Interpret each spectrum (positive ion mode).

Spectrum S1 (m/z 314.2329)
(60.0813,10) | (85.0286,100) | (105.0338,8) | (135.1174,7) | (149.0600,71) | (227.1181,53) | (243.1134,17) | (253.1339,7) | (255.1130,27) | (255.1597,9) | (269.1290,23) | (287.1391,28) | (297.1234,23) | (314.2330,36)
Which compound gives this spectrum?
Fragments are those of a acylcarnitine. Mass fits CAR 10:1, C17H31NO4, as [M+H]+. Double-bond position and branching are not determined. Retention time: 3.8 min.
Peak assignments: 60.0813 C3H10N+; 85.0286 C4H5O2+; 105.0338 C7H5O+; 135.1174 C10H15+; 149.0600 C9H9O2+; 255.1597 C14H23O4+ (C3H9N lost); 314.2330 precursor

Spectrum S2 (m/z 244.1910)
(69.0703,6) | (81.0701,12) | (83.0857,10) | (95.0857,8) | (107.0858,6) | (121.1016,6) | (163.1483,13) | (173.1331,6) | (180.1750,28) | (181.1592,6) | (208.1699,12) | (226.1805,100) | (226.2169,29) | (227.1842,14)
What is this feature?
Ion C13H26NO3+, likely [M+H]+ of C13H25NO3; structure open. Class: Fatty Acyls. Confidence 0.96. Retention time: 3.9 min.
Chance of each structure for C13H25NO3 [M+H]+: 13-amino-13-oxotridecanoic acid, NC(=O)CCCCCCCCCCCC(=O)O (in silico) 0.21; none of these 0.79
Peak assignments: 69.0703 C5H9+; 81.0701 C6H9+; 83.0857 C6H11+; 95.0857 C7H11+; 107.0858 C8H11+; 121.1016 C9H13+; 163.1483 C12H19+ (CH7NO3 lost); 173.1331 C13H17+ (H9NO3 lost); 180.1750 C12H22N+ (CH2O2 + H2O lost); 181.1592 C12H21O+ (CH5NO2 lost); 208.1699 C13H22NO+ (2 H2O lost); 226.1805 C13H24NO2+ (H2O lost)

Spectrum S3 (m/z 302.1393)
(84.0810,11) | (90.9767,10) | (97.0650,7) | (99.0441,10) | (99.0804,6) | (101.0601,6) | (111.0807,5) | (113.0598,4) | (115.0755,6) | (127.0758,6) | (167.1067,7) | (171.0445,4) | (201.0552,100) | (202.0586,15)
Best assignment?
Ion C17H20NO4+, likely [M+H]+ of C17H19NO4; structure open. Class: Benzodioxoles. Confidence 0.96. Retention time: 3.9 min.
Chance of each structure for C17H19NO4 [M+H]+: O=C(C=CC=Cc1ccc2c(c1)OCO2)N1CCCC(O)C1 0.30; O=C(C=CC=Cc1ccc2c(c1)OCO2)N1CCCC1CO (in silico) 0.04; O=C(C=CC=Cc1ccc2c(c1)OCO2)N1CCC(O)CC1 0.04; none of these 0.62
Peak assignments: 84.0810 C5H10N+; 97.0650 C6H9O+; 99.0441 C5H7O2+; 99.0804 C6H11O+; 101.0601 C5H9O2+; 111.0807 C7H11O+; 113.0598 C6H9O2+; 115.0755 C6H11O2+; 127.0758 C7H11O2+; 167.1067 C10H15O2+; 171.0445 C11H7O2+; 201.0552 C12H9O3+

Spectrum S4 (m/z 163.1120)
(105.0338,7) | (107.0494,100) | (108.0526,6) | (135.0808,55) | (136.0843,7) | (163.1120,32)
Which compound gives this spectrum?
The ion is C11H15O+. Confidence 1.00. Retention time: 3.9 min.
Chance of each structure for C11H16O2 [M+H-H2O]+: 1-(4-ethoxyphenyl)propan-1-ol, CCOc1ccc(C(O)CC)cc1 0.18; none of these 0.82
Peak assignments: 105.0338 C7H5O+ (C4H10 lost); 107.0494 C7H7O+ (C4H8 lost); 135.0808 C9H11O+ (C2H4 lost); 163.1120 precursor

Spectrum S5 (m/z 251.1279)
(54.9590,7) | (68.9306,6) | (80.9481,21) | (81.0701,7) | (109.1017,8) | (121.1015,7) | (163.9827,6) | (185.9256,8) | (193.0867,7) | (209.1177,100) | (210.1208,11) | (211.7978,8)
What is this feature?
The ion is C14H19O4+. Confidence 1.00. Retention time: 4.0 min.
Chance of each structure: CCCCCc1oc(CCC(=O)O)c(C(=O)O)c1C as [M+H-H2O]+ 0.12; (7-methoxy-2,2-dimethyl-3,4-dihydrochromen-6-yl) acetate, COc1cc2c(cc1OC(C)=O)CCC(C)(C)O2 as [M+H]+ 0.10; none of these 0.78
Peak assignments: 81.0701 C6H9+; 109.1017 C8H13+; 121.1015 C9H13+; 193.0867 C11H13O3+ (C3H6O lost); 209.1177 C12H17O3+ (C2H2O lost)

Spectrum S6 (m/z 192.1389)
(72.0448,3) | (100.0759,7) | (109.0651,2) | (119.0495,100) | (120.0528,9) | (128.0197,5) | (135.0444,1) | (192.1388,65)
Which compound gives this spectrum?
The ion is C12H18NO+. Class: Benzene and substituted derivatives. Confidence 1.00. Retention time: 4.0 min.
Peak assignments: 100.0759 C5H10NO+ (C7H8 lost); 119.0495 C8H7O+ (C4H11N lost); 192.1388 precursor

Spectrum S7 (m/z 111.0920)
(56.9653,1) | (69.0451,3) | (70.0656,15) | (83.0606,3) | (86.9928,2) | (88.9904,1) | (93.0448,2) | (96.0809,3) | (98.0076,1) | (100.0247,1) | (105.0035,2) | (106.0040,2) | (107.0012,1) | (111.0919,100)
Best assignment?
The ion is C6H11N2+. Confidence 1.00. Retention time: 4.1 min.
Peak assignments: 69.0451 C3H5N2+ (C3H6 lost); 70.0656 C4H8N+ (C2H3N lost); 83.0606 C4H7N2+ (C2H4 lost); 111.0919 precursor

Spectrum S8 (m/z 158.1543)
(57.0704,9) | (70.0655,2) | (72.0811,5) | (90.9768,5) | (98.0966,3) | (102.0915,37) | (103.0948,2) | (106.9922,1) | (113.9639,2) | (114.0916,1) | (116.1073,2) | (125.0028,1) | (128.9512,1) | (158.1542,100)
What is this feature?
The ion is C9H20NO+. Confidence 1.00. Retention time: 4.1 min.
Peak assignments: 57.0704 C4H9+; 70.0655 C4H8N+ (C5H12O lost); 72.0811 C4H10N+ (C5H10O lost); 98.0966 C6H12N+ (C3H8O lost); 102.0915 C5H12NO+ (C4H8 lost); 116.1073 C6H14NO+ (C3H6 lost); 158.1542 precursor

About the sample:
Sample origin: Homo sapiens
MS platform: Q Exactive
Material: serum
Title: U19 T1000 Serum Untargeted Metabolomics
Accession: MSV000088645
